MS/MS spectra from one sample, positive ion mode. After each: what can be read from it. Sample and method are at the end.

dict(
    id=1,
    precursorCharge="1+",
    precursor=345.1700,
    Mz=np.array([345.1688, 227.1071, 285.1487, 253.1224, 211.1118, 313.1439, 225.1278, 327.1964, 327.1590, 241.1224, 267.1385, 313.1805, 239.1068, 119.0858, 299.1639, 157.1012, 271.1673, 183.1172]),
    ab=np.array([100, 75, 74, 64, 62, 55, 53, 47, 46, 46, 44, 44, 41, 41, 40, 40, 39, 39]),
    ann=["C20H25O5+ precursor", "C15H15O2+", "C18H21O3+ loss of C2H4O2", "C17H17O2+ loss of C3H8O3", "C15H15O+", "C19H21O4+ loss of CH4O", "C16H17O+", "", "C20H23O4+ loss of H2O", "C16H17O2+", "C18H19O2+ loss of C2H6O3", "", "C16H15O2+", "C9H11+", "C19H23O3+ loss of CH2O2", "C12H13+", "", "C14H15+"]
)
The ion is C20H25O5+. Confidence 0.99. Eluted at 9.4 min.

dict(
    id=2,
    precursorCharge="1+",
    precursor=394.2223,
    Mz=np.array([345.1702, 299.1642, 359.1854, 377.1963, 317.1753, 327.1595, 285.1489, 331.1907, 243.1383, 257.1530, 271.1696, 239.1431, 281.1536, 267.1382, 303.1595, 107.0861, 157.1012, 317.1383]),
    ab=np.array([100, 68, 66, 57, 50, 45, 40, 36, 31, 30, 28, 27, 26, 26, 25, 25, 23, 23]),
    ann=["C20H25O5+ loss of CH7NO", "C19H23O3+ loss of C2H9NO3", "C21H27O5+ loss of H2O + NH3", "C21H29O6+ loss of NH3", "C19H25O4+ loss of C2H7NO2", "C20H23O4+ loss of CH9NO2", "C18H21O3+", "C20H27O4+ loss of CH5NO2", "C16H19O2+", "", "C18H23O2+", "", "C19H21O2+", "C18H19O2+", "C18H23O4+ loss of C3H9NO2", "C8H11+", "C12H13+", "C18H21O5+ loss of C3H11NO"]
)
C21H32NO6+; most likely C21H28O6 as [M+NH4]+. No structure assigned. Confidence 0.97. Eluted at 9.4 min.

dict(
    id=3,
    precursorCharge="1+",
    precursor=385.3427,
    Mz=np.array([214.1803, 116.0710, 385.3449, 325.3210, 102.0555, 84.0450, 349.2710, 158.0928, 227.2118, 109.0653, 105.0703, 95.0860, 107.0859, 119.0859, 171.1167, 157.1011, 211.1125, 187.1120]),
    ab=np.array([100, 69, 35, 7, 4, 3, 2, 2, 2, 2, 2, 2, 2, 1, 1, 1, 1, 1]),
    ann=["C12H24NO2+", "C5H10NO2+", "C22H45N2O3+ precursor", "", "", "", "", "", "", "", "", "", "", "", "", "", "", ""]
)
C22H45N2O3+; most likely C22H44N2O3 as [M+H]+. No structure assigned. Class: Organonitrogen compounds. Confidence 0.98. Eluted at 9.4 min.

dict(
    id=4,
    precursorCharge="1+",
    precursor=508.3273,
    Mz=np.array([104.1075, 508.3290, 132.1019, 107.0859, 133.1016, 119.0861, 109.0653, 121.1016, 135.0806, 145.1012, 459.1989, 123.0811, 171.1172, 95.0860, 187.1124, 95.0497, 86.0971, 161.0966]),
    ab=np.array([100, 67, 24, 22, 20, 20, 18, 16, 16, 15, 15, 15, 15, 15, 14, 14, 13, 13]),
    ann=["C5H14NO+", "C28H46NO7+ precursor", "C6H14NO2+", "C8H11+", "C10H13+", "C9H11+", "C7H9O+", "C9H13+", "C9H11O+", "C11H13+", "", "C8H11O+", "C13H15+", "C7H11+", "C13H15O+", "C6H7O+", "C5H12N+", "C11H13O+"]
)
The ion is C28H46NO7+. Confidence 0.91. Eluted at 9.4 min.

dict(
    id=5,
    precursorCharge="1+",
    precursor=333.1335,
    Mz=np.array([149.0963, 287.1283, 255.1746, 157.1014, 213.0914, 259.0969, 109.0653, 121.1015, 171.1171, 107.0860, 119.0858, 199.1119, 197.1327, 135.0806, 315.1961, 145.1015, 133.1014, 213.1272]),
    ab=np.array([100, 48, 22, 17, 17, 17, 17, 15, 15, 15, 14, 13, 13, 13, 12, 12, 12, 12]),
    ann=["C10H13O+", "C17H19O4+ loss of CH2O2", "", "C12H13+", "C14H13O2+", "C15H15O4+ loss of C3H6O2", "C7H9O+", "C9H13+", "C13H15+", "C8H11+", "C9H11+", "C14H15O+", "C15H17+", "C9H11O+", "", "C11H13+", "C10H13+", "C15H17O+"]
)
The ion is C18H21O6+. Confidence 0.95. Eluted at 9.5 min.

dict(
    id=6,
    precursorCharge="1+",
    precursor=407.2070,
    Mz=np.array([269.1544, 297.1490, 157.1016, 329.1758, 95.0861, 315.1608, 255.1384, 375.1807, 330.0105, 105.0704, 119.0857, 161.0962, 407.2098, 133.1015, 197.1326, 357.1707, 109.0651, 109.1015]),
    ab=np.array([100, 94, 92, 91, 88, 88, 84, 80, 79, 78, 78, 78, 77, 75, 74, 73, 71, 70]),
    ann=["C18H21O2+", "C19H21O3+", "C12H13+", "C20H25O4+ loss of C2H6O3", "C7H11+", "C19H23O4+ loss of C3H8O3", "C17H19O2+", "C21H27O6+ loss of CH4O", "", "C8H9+", "C9H11+", "C11H13O+", "C22H31O7+ precursor", "C10H13+", "C15H17+", "C21H25O5+ loss of CH6O2", "C7H9O+", "C8H13+"]
)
C22H31O7+; most likely C22H30O7 as [M+H]+. No structure assigned. Confidence 0.94. Eluted at 9.5 min.

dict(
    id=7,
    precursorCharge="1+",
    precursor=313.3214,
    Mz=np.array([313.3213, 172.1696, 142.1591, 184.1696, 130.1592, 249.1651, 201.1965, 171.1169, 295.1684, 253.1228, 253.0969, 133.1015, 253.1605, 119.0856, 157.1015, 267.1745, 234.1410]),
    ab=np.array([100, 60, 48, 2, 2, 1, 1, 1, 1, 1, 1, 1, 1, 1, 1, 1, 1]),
    ann=["C19H41N2O+ precursor", "C10H22NO+", "C9H20N+", "", "", "", "", "", "", "", "", "", "", "", "", "", ""]
)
C19H41N2O+; most likely C19H40N2O as [M+H]+. No structure assigned. Class: Carboxylic acids and derivatives. Confidence 1.00. Eluted at 9.5 min.
Structure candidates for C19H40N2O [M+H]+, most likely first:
- CCCCCCCCNCCC(=O)NCCCCCCCC (in silico): 0.10
- none of these: 0.90

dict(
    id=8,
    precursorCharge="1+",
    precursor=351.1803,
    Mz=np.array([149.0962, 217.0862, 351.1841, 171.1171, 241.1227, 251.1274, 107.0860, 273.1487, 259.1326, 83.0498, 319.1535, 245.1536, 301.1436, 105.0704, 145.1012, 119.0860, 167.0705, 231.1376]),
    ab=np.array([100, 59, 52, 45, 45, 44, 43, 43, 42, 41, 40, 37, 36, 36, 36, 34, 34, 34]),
    ann=["C10H13O+", "C13H13O3+", "C19H27O6+ precursor", "C13H15+", "C16H17O2+", "", "C8H11+", "C17H21O3+ loss of C2H6O3", "C16H19O3+ loss of C3H8O3", "C5H7O+", "", "C16H21O2+", "C18H21O4+ loss of CH6O2", "C8H9+", "C11H13+", "C9H11+", "C9H11O3+", "C15H19O2+"]
)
The ion is C19H27O6+. Confidence 0.97. Eluted at 9.5 min.

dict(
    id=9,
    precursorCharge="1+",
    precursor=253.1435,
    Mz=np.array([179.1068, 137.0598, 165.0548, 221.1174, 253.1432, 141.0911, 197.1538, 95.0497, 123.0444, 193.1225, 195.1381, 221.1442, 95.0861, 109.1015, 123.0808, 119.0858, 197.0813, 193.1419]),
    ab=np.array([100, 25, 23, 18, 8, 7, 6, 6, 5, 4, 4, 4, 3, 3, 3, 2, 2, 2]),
    ann=["C11H15O2+ loss of C3H6O2", "C8H9O2+", "C9H9O3+ loss of C5H12O", "C13H17O3+ loss of CH4O", "C14H21O4+ precursor", "C8H13O2+", "C12H21O2+ loss of C2O2", "C6H7O+", "C7H7O2+", "C12H17O2+ loss of C2H4O2", "", "", "", "", "", "", "", ""]
)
C14H21O4+; most likely C14H20O4 as [M+H]+. No structure assigned. Confidence 0.88. Eluted at 9.5 min.

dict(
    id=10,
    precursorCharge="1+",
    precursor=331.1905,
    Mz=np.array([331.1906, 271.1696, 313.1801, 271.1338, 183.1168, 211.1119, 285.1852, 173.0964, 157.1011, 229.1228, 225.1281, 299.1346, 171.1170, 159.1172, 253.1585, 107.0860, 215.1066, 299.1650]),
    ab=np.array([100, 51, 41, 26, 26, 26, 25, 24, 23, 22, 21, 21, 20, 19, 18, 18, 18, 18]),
    ann=["C20H27O4+ precursor", "C18H23O2+ loss of C2H4O2", "C20H25O3+ loss of H2O", "C17H19O3+ loss of C3H8O", "C14H15+", "C15H15O+", "C19H25O2+ loss of CH2O2", "C12H13O+", "C12H13+", "C15H17O2+", "C16H17O+", "", "C13H15+", "C12H15+", "C18H21O+ loss of C2H6O3", "C8H11+", "C14H15O2+", "C19H23O3+ loss of CH4O"]
)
The ion is C20H27O4+. Confidence 1.00. Eluted at 9.6 min.

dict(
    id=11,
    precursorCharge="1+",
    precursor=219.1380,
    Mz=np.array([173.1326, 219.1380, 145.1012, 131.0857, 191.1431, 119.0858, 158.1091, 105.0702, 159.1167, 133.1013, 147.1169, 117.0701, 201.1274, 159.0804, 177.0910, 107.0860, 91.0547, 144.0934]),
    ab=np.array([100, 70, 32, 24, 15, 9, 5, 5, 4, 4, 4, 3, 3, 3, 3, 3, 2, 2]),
    ann=["C13H17+ loss of CH2O2", "C14H19O2+ precursor", "C11H13+ loss of C3H6O2", "C10H11+ loss of C4H8O2", "C13H19O+ loss of CO", "C9H11+", "", "C8H9+", "C12H15+ loss of C2H4O2", "C10H13+ loss of C4H6O2", "", "", "", "", "", "", "", ""]
)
The ion is C14H19O2+. Confidence 1.00. Eluted at 9.6 min.

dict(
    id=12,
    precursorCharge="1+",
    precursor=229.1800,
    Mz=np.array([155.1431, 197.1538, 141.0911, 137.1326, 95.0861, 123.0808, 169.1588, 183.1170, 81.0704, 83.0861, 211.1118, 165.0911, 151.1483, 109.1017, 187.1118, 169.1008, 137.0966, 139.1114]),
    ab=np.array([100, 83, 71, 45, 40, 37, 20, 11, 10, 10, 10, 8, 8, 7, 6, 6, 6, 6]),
    ann=["C10H19O+ loss of C3H6O2", "C12H21O2+ loss of CH4O", "C8H13O2+ loss of C5H12O", "C10H17+ loss of C3H8O3", "C7H11+", "C8H11O+", "C11H21O+ loss of C2H4O2", "", "C6H9+", "C6H11+", "", "", "C11H19+ loss of C2H6O3", "C8H13+", "", "", "", "C9H15O+ loss of C4H10O2"]
)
C13H25O3+; most likely C13H24O3 as [M+H]+. No structure assigned. Confidence 0.97. Eluted at 9.6 min.

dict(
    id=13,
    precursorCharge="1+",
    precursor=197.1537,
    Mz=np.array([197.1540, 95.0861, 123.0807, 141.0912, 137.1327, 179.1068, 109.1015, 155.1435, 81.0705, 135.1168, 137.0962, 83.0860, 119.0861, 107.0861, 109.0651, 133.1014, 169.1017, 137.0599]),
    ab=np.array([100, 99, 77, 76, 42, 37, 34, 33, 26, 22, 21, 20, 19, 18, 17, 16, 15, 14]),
    ann=["C12H21O2+ precursor", "C7H11+", "C8H11O+ loss of C4H10O", "C8H13O2+ loss of C4H8", "C10H17+ loss of C2H4O2", "", "C8H13+ loss of C4H8O2", "C10H19O+ loss of C2H2O", "C6H9+", "C10H15+ loss of C2H6O2", "C9H13O+ loss of C3H8O", "C6H11+", "C9H11+ loss of C3H10O2", "C8H11+ loss of C4H10O2", "C7H9O+ loss of C5H12O", "C10H13+ loss of C2H8O2", "", ""]
)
The ion is C12H21O2+. Confidence 1.00. Eluted at 9.6 min.

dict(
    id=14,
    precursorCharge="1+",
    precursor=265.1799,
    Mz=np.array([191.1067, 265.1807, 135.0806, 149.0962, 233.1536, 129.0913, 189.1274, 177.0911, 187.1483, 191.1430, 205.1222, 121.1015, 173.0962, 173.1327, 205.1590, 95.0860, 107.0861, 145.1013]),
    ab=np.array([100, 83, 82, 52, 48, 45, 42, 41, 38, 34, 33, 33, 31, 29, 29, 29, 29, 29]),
    ann=["C12H15O2+ loss of C4H10O", "C16H25O3+ precursor", "C9H11O+", "C10H13O+", "C15H21O2+ loss of CH4O", "C7H13O2+", "C13H17O+ loss of C3H8O2", "C11H13O2+ loss of C5H12O", "C14H19+ loss of C2H6O3", "C13H19O+ loss of C3H6O2", "C13H17O2+ loss of C3H8O", "C9H13+", "", "C13H17+ loss of C3H8O3", "C14H21O+ loss of C2H4O2", "C7H11+", "C8H11+", "C11H13+"]
)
The ion is C16H25O3+. Confidence 1.00. Eluted at 9.6 min.

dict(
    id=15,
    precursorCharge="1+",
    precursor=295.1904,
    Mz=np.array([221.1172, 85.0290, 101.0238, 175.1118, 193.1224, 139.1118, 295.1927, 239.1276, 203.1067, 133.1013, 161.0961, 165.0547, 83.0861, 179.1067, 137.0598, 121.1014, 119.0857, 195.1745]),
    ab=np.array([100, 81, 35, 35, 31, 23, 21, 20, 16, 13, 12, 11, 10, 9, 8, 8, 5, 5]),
    ann=["C13H17O3+ loss of C4H10O", "C4H5O2+", "C4H5O3+", "C12H15O+", "C12H17O2+", "C9H15O+", "C17H27O4+ precursor", "C13H19O4+ loss of C4H8", "", "C10H13+", "C11H13O+", "C9H9O3+", "C6H11+", "C11H15O2+", "C8H9O2+", "C9H13+", "C9H11+", "C13H23O+"]
)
C17H27O4+; most likely C17H26O4 as [M+H]+. No structure assigned. Confidence 0.87. Eluted at 9.6 min.

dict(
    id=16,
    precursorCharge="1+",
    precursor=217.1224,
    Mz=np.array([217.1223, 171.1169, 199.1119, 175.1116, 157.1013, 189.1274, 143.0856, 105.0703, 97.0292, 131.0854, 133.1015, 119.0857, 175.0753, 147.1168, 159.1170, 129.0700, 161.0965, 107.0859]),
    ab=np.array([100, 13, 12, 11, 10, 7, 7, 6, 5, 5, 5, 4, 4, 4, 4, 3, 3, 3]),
    ann=["C14H17O2+ precursor", "C13H15+ loss of CH2O2", "C14H15O+ loss of H2O", "C12H15O+ loss of C2H2O", "C12H13+ loss of C2H4O2", "C13H17O+ loss of CO", "C11H11+ loss of C3H6O2", "C8H9+", "C5H5O2+", "C10H11+ loss of C4H6O2", "C10H13+ loss of C4H4O2", "C9H11+ loss of C5H6O2", "C11H11O2+ loss of C3H6", "C11H15+ loss of C3H2O2", "C12H15+ loss of C2H2O2", "C10H9+ loss of C4H8O2", "C11H13O+ loss of C3H4O", "C8H11+"]
)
The ion is C14H17O2+. Confidence 1.00. Eluted at 9.6 min.

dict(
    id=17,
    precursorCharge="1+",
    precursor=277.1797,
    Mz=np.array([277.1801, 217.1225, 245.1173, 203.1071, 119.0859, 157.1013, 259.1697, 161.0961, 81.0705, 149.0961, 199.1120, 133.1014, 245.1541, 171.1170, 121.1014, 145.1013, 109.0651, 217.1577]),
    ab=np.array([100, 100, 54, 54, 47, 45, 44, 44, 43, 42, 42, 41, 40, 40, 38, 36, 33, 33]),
    ann=["C17H25O3+ precursor", "C14H17O2+ loss of C3H8O", "", "C13H15O2+ loss of C4H10O", "C9H11+", "C12H13+", "C17H23O2+ loss of H2O", "C11H13O+", "C6H9+", "C10H13O+", "C14H15O+ loss of C3H10O2", "C10H13+", "C16H21O2+ loss of CH4O", "C13H15+", "C9H13+", "C11H13+", "C7H9O+", ""]
)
The ion is C17H25O3+. Confidence 1.00. Eluted at 9.6 min.

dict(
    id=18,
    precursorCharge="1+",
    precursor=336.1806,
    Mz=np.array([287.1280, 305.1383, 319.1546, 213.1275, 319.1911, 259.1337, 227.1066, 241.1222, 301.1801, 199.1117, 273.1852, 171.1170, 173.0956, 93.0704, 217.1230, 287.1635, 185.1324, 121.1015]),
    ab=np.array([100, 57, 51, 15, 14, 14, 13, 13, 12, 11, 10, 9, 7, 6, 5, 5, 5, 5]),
    ann=["C17H19O4+ loss of CH7NO", "C17H21O5+ loss of CH5N", "C18H23O5+ loss of NH3", "C15H17O+", "", "C16H19O3+ loss of C2H7NO2", "C15H15O2+", "C16H17O2+ loss of C2H9NO3", "", "C14H15O+", "", "C13H15+", "C12H13O+", "C7H9+", "C14H17O2+", "", "C14H17+", "C9H13+"]
)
C18H26NO5+; most likely C18H22O5 as [M+NH4]+. No structure assigned. Confidence 0.99. Eluted at 9.6 min.

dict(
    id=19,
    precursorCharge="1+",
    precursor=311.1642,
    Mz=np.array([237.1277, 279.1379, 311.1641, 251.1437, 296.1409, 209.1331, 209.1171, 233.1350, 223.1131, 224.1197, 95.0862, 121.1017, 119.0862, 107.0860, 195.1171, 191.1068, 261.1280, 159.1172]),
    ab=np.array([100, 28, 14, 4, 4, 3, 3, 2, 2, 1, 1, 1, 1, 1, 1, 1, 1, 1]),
    ann=["C17H17O+ loss of C3H6O2", "C19H19O2+ loss of CH4O", "C20H23O3+ precursor", "C18H19O+ loss of C2H4O2", "", "", "", "", "", "", "", "", "", "", "", "", "", ""]
)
The ion is C20H23O3+. Confidence 1.00. Eluted at 9.6 min.

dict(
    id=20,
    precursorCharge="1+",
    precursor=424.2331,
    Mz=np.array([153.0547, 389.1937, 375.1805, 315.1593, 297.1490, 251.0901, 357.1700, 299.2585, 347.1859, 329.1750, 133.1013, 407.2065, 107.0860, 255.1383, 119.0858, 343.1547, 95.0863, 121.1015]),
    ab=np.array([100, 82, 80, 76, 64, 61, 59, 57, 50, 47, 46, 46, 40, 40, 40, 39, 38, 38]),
    ann=["C8H9O3+", "", "C21H27O6+ loss of CH7NO", "C19H23O4+", "C19H21O3+", "", "C21H25O5+ loss of CH9NO2", "", "C20H27O5+ loss of C2H7NO2", "C20H25O4+ loss of C2H9NO3", "C10H13+", "C22H31O7+ loss of NH3", "C8H11+", "", "C9H11+", "C20H23O5+ loss of C2H11NO2", "C7H11+", "C9H13+"]
)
C22H34NO7+; most likely C22H30O7 as [M+NH4]+. No structure assigned. Confidence 0.96. Eluted at 9.7 min.

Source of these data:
Source given for the study: environmental samples
Instrument: Q Exactive
Preparation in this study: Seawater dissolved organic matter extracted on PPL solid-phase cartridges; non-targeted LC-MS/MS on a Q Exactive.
Extract: PPL solid-phase extraction
Material: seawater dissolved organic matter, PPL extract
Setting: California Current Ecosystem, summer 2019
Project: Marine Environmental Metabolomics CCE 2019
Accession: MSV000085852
